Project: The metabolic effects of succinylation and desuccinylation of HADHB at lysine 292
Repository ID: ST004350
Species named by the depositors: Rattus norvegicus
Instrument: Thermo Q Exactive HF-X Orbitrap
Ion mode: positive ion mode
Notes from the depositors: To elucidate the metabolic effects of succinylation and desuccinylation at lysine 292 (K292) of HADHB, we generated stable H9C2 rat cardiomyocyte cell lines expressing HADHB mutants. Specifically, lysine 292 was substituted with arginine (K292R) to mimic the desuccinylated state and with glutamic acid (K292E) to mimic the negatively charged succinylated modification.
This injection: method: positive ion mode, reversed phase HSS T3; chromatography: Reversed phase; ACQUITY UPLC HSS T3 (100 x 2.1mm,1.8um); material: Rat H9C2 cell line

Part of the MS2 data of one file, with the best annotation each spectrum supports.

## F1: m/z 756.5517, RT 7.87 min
57.0705, 31
59.0496, 28
60.0815, 45 <C3H10N+>
71.0738, 15
71.0860, 39
83.0859, 12
86.0971, 222 <C5H12N+>
95.0858, 15
104.1076, 36
124.9994, 121 <C2H6O4P+>
184.0731, 1000 <C5H15NO4P+>
185.0775, 27
268.2986, 13
372.2927, 40
Result: Level 3: PC 34:3 | C42H78NO8P | [M+H]+. Sum composition; the individual chains are not resolved.

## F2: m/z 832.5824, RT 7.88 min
59.0500, 66 <C3H7O+>
60.0814, 47 <C3H10N+>
71.0860, 94 <C5H11+>
73.0475, 34
86.0969, 258 <C5H12N+>
91.0580, 50
104.1076, 29
125.0007, 137 <C2H6O4P+>
149.0456, 24
167.0545, 26
184.0728, 1000 <C5H15NO4P+>
185.0772, 31
299.0634, 34
301.0329, 27
Result: PC 40:7, C48H82NO8P, [M+H]+; phosphatidylcholine by its class-specific fragments.

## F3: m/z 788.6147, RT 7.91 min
57.0705, 44 <C4H9+>
59.0496, 46 <C3H7O+>
60.0813, 47 <C3H10N+>
67.0549, 20
71.0859, 53 <C5H11+>
81.0704, 30
86.0970, 223 <C5H12N+>
104.1076, 31
124.9995, 104 <C2H6O4P+>
136.0622, 39
184.0730, 1000 <C5H15NO4P+>
185.0765, 48
301.0273, 39
330.2509, 24
Result: Fragments are those of a phosphatidylcholine. Mass fits PC 36:1, C44H86NO8P, as [M+H]+.

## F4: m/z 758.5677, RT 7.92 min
60.0815, 45 <C3H10N+>
71.0738, 15
86.0971, 217 <C5H12N+>
104.1076, 16
124.9994, 118 <C2H6O4P+>
184.0733, 1000 <C5H15NO4P+>
185.0775, 27
372.2957, 10
Result: phosphatidylcholine; PC 34:2; C42H80NO8P; [M+H]+.

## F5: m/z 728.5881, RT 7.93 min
55.0547, 32
57.0343, 83 <C3H5O+>
57.0704, 770 <C4H9+>
59.0500, 731 <C3H7O+>
69.0703, 63 <C5H9+>
71.0859, 1000 <C5H11+>
83.0857, 43 <C6H11+>
89.0605, 65
97.1016, 52 <C7H13+>
113.1330, 46 <C8H17+>
117.0912, 153 <C6H13O2+>
184.0724, 73
185.1548, 57
344.2604, 57 <C22H34NO2+>
Result: Likely formula C38H78O11 ([M+NH4]+, ion C38H82NO11+). Class: Organooxygen compounds.
Chance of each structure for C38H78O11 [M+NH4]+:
  CCCCCCCCOC(C)COC(C)COC(C)COC(C)COC(C)COC(C)COC(C)COC(C)COC(C)COC(C)CO: 0.14
  CCCCCCCCOCC(C)OCC(C)OCC(C)OCC(C)OCC(C)OCC(C)OCC(C)OCC(C)OCC(C)OCC(C)O (in silico): 0.09
  none of these: 0.77

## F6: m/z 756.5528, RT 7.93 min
57.0706, 24
59.0497, 20
60.0815, 48 <C3H10N+>
71.0739, 14
71.0862, 28
86.0971, 230 <C5H12N+>
104.1077, 20
124.9995, 118 <C2H6O4P+>
184.0731, 1000 <C5H15NO4P+>
185.0773, 28
372.2940, 24
Result: Level 3: PC 34:3 | C42H78NO8P | [M+H]+. Only the total of carbons and double bonds is known.

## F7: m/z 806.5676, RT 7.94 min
57.0705, 49 <C4H9+>
59.0495, 33
60.0814, 49 <C3H10N+>
71.0739, 15
71.0860, 50 <C5H11+>
72.0893, 10
86.0970, 235 <C5H12N+>
89.0599, 12
104.1076, 15
124.9993, 124 <C2H6O4P+>
184.0730, 1000 <C5H15NO4P+>
185.0773, 20
Result: Lipid: PC 38:6 (C46H80NO8P, [M+H]+).

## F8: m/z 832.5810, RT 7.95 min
58.0738, 44
59.0500, 388 <C3H7O+>
60.0813, 48 <C3H10N+>
71.0859, 437 <C5H11+>
72.0891, 63
73.0473, 69
86.0969, 251 <C5H12N+>
91.0579, 88
117.0914, 51 <C6H13O2+>
125.0005, 143 <C2H6O4P+>
167.0549, 46
184.0727, 1000 <C5H15NO4P+>
285.0098, 48
299.0633, 59
Result: phosphatidylcholine; PC 40:7; C48H82NO8P; [M+H]+.

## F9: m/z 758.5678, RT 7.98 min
60.0814, 44 <C3H10N+>
71.0736, 13
86.0969, 218 <C5H12N+>
104.1075, 16
124.9992, 115 <C2H6O4P+>
184.0729, 1000 <C5H15NO4P+>
185.0770, 28
283.2624, 24
372.2937, 19
Result: phosphatidylcholine; PC 34:2; C42H80NO8P; [M+H]+. Sum composition; the individual chains are not resolved.

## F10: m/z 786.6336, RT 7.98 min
55.0548, 33
57.0340, 51 <C3H5O+>
57.0706, 438 <C4H9+>
59.0497, 515 <C3H7O+>
60.0815, 52 <C3H10N+>
69.0704, 53 <C5H9+>
71.0861, 560 <C5H11+>
81.0704, 35
86.0971, 226 <C5H12N+>
117.0915, 84 <C6H13O2+>
124.9996, 120 <C2H6O4P+>
184.0733, 1000 <C5H15NO4P+>
185.0775, 159
301.0441, 38
Result: The ion is best explained as C45H89NO7P+.

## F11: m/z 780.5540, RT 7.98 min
57.0705, 40
60.0815, 49 <C3H10N+>
67.0549, 51 <C5H7+>
73.0473, 108
81.0704, 52 <C6H9+>
86.0969, 325 <C5H12N+>
91.0581, 104
95.0857, 57 <C7H11+>
125.0006, 132
146.9828, 191 <C2H5NaO4P+>
184.0727, 1000
299.0634, 42
301.0441, 42 <C10H15NaO7P+>
597.4849, 39
Result: The ion is C42H80NNaO8P+. Class: Glycerophospholipids. Another ion of the same compound would help confirm this.

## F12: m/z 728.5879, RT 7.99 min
55.0548, 39
57.0340, 82 <C3H5O+>
57.0705, 757 <C4H9+>
59.0496, 813 <C3H7O+>
69.0704, 61 <C5H9+>
71.0860, 1000 <C5H11+>
83.0857, 52 <C6H11+>
97.1021, 55 <C7H13+>
113.1333, 48 <C8H17+>
117.0915, 142 <C6H13O2+>
184.0729, 60
185.1526, 55
240.2671, 43
344.2625, 118
Result: Likely formula C38H78O11 ([M+NH4]+, ion C38H82NO11+). Class: Organooxygen compounds.
Chance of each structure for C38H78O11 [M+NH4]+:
  CCCCCCCCOC(C)COC(C)COC(C)COC(C)COC(C)COC(C)COC(C)COC(C)COC(C)COC(C)CO: 0.14
  CCCCCCCCOCC(C)OCC(C)OCC(C)OCC(C)OCC(C)OCC(C)OCC(C)OCC(C)OCC(C)OCC(C)O (in silico): 0.09
  none of these: 0.77
